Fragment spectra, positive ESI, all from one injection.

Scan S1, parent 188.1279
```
142.1227 [100] C8H16NO+ (CH2O2 lost)
86.0601 [14] C4H8NO+
86.0966 [11] C5H12N+
73.0525 [11]
188.1298 [10] C9H18NO3+ (precursor)
74.0603 [8] C3H8NO+
142.0866 [6] C7H12NO2+ (C2H6O lost)
132.0653 [5] C5H10NO3+ (C4H8 lost)
59.0496 [5]
170.0812 [5]
110.0968 [5]
130.0862 [4] C6H12NO2+ (C3H6O lost)
69.0701 [3] C5H9+
160.1334 [3] C8H18NO2+ (CO lost)
70.0655 [3] C4H8N+
84.0445 [3] C4H6NO+
142.0503 [3]
128.0703 [3] C6H10NO2+ (C3H8O lost)
170.1172 [3] C9H16NO2+ (H2O lost)
```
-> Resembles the [M+H]+ spectrum of a known compound (CCC(=O)NC(C(=O)O)C(C)C, m/z 174.1125); the precursor differs by +CH2. Ion C9H18NO3+, neutral C9H17NO3. The formula is firmer than the structure. tR 0.4 min.

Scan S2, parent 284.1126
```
284.1133 [100] C13H18NO6+ (precursor)
168.0658 [77] C8H10NO3+
180.0653 [48] C9H10NO3+
266.1022 [33] C13H16NO5+ (H2O lost)
169.0732 [31] C8H11NO3+•
224.0901 [31]
170.0815 [27] C8H12NO3+
108.0445 [21] C6H6NO+
170.0446 [16] C7H8NO4+
226.0714 [14] C10H12NO5+ (C3H6O lost)
152.0569 [13]
238.1074 [13] C12H16NO4+ (CH2O2 lost)
126.0548 [12] C6H8NO2+
196.0962 [11] C10H14NO3+ (C3H4O3 lost)
167.0579 [11] C8H9NO3+•
139.0503 [10]
70.0656 [10] C4H8N+
267.0976 [9]
182.0816 [9] C9H12NO3+
150.0923 [8] C9H12NO+
192.0648 [8] C10H10NO3+ (C3H8O3 lost)
160.9462 [7]
```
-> The ion is C13H18NO6+. tR 0.5 min.

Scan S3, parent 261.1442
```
130.0499 [100] C5H8NO3+
84.0446 [39] C4H6NO+
147.0764 [26] C5H11N2O3+
132.1021 [25] C6H14NO2+
129.0659 [20] C5H9N2O2+
226.1077 [16] C11H16NO4+ (H2O + NH3 lost)
97.0646 [14] C6H9O+
69.0702 [13] C5H9+
86.0964 [10] C5H12N+
114.0913 [10] C6H12NO+
197.1285 [8] C10H17N2O2+ (CH2O2 + H2O lost)
101.0709 [8] C4H9N2O+
243.1342 [7] C11H19N2O4+ (H2O lost)
137.0594 [5] C8H9O2+
261.1468 [5] C11H21N2O5+ (precursor)
229.0687 [4]
102.0549 [4] C4H8NO2+
73.0652 [4]
```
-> C11H21N2O5+; most likely C11H20N2O5 as [M+H]+. No structure assigned. Likely class: Carboxylic acids and derivatives. tR 0.6 min.

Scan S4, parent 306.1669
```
147.0764 [100] C5H11N2O3+
175.0715 [96] C6H11N2O4+
132.1020 [58] C6H14NO2+
60.0449 [56] C2H6NO+
86.0965 [51] C5H12N+
102.0550 [48] C4H8NO2+
219.1341 [45] C9H19N2O4+ (C3H5NO2 lost)
129.0660 [44] C5H9N2O2+
288.1555 [19] C12H22N3O5+ (H2O lost)
84.0445 [18] C4H6NO+
173.1281 [15] C8H17N2O2+
183.1128 [10] C9H15N2O2+
201.1230 [10] C9H17N2O3+
229.1187 [6] C10H17N2O4+ (C2H7NO2 lost)
157.0616 [6] C6H9N2O3+
189.9726 [6]
148.0603 [5] C5H10NO4+
120.0552 [5] C6H6N3+
85.0283 [5] C4H5O2+
218.7928 [5]
```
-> C12H24N3O6+; most likely C12H23N3O6 as [M+H]+. No structure assigned. Likely class: Polypeptides. tR 0.6 min.
Chance of each structure for C12H23N3O6 [M+H]+: Ser-Ser-Leu, CC(C)CC(NC(=O)C(CO)NC(=O)C(N)CO)C(=O)O, p=49%; Ser-Ser-Ile, CCC(C)C(NC(=O)C(CO)NC(=O)C(N)CO)C(=O)O, p=10%; not listed, p=41%

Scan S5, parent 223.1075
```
223.1084 [100] C11H15N2O3+ (precursor)
139.0502 [96] C6H7N2O2+ (C5H8O lost)
120.0809 [59] C8H10N+
205.0979 [11] C11H13N2O2+ (H2O lost)
177.0544 [11] C10H9O3+ (CH6N2 lost)
121.0396 [10] C6H5N2O+
205.1348 [6]
135.0805 [4] C9H11O+ (C2H4N2O2 lost)
121.0648 [4] C8H9O+
177.1031 [4] C10H13N2O+ (CH2O2 lost)
149.0598 [4]
90.0552 [4]
85.0651 [4]
205.0481 [4]
119.0853 [4]
163.0394 [4]
70.0653 [4]
126.0553 [3]
```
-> C11H15N2O3+; most likely C11H14N2O3 as [M+H]+. No structure assigned. Likely class: Carboxylic acids and derivatives. tR 0.5 min.
Chance of each structure for C11H14N2O3 [M+H]+: Glycyl-phenylalanine, NCC(=O)NC(Cc1ccccc1)C(=O)O, p=25%; 2-(pentanoylamino)pyridine-3-carboxylic acid, CCCCC(=O)Nc1ncccc1C(=O)O, p=3%; not listed, p=72%

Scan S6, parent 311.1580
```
311.1560 [100] C13H24N2NaO5+ (precursor)
294.1310 [18] C13H21NNaO5+ (NH3 lost)
123.0527 [11] C4H8N2NaO+
169.0585 [8] C5H10N2NaO3+
152.0318 [8] C5H7NNaO3+
151.0484 [6] C5H8N2NaO2+
266.1363 [5] C12H21NNaO4+ (CH3NO lost)
89.0596 [4]
117.0912 [4]
73.0651 [4]
183.0990 [4] C8H16NaO3+
98.9754 [3]
167.0700 [3]
116.9856 [2]
194.0414 [2]
293.1463 [2] C13H22N2NaO4+ (H2O lost)
158.9957 [2]
177.0067 [2]
225.1110 [2]
134.9960 [2]
133.0858 [2]
211.0689 [2] C7H12N2NaO4+
```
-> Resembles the [M+Na]+ spectrum of 3-hydroxylauroyl glutamine (CCCCCCCCCC(O)CC(=O)NC(CCC(N)=O)C(=O)O, m/z 367.2203); the precursor differs by -C4H8. That gives C13H24N2O5 ([M+Na]+). Treat the relationship as a lead only. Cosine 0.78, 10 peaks. tR 2.6 min.

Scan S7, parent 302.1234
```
284.1131 [100] C13H18NO6+ (H2O lost)
140.0342 [73] C6H6NO3+
168.0656 [50] C8H10NO3+
102.0912 [37] C5H12NO+
169.0736 [34] C8H11NO3+•
202.1071 [31] C9H16NO4+
224.0919 [26] C11H14NO4+ (C2H6O3 lost)
170.0816 [18] C8H12NO3+
108.0444 [16] C6H6NO+
266.1016 [16] C13H16NO5+ (2 H2O lost)
302.1248 [15] C13H20NO7+ (precursor)
123.1164 [12] C9H15+
182.0812 [10] C9H12NO3+
140.0706 [9] C7H10NO2+
180.0656 [8] C9H10NO3+
145.0495 [7] C6H9O4+
162.0762 [6] C6H12NO4+
70.0655 [5] C4H8N+
85.0287 [5] C4H5O2+
258.1620 [4]
124.0392 [4]
238.1073 [4]
```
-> C13H20NO7+; most likely C13H19NO7 as [M+H]+. No structure assigned. tR 0.4 min.

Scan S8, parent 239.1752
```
239.1754 [100] C13H23N2O2+ (precursor)
221.1649 [38] C13H21N2O+ (H2O lost)
111.0804 [19] C7H11O+
128.1070 [13] C7H14NO+
130.0499 [8]
83.0604 [7] C4H7N2+
121.0840 [3]
193.1704 [2] C12H21N2+ (CH2O2 lost)
89.0596 [2]
129.0654 [2] C5H9N2O2+
123.0418 [1]
221.1168 [1]
179.1067 [1]
110.0840 [1]
```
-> Best ion formula, uncertain: C13H23N2O2+. tR 2.6 min.

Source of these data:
Organism or sample type: Homo sapiens
Instrument: Q Exactive
Time: day 32
Treatment: bacteriophage therapy with antibiotics
Method: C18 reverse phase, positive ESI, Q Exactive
Clinical group: Staphylococcus aureus device infection
Extract: ethanol-water (1:1)
Material: skin swab
Dataset: Bacteriophage
Keywords: Bacteriophage, Bacteria, Infection, Swabs, Human, metabolomics
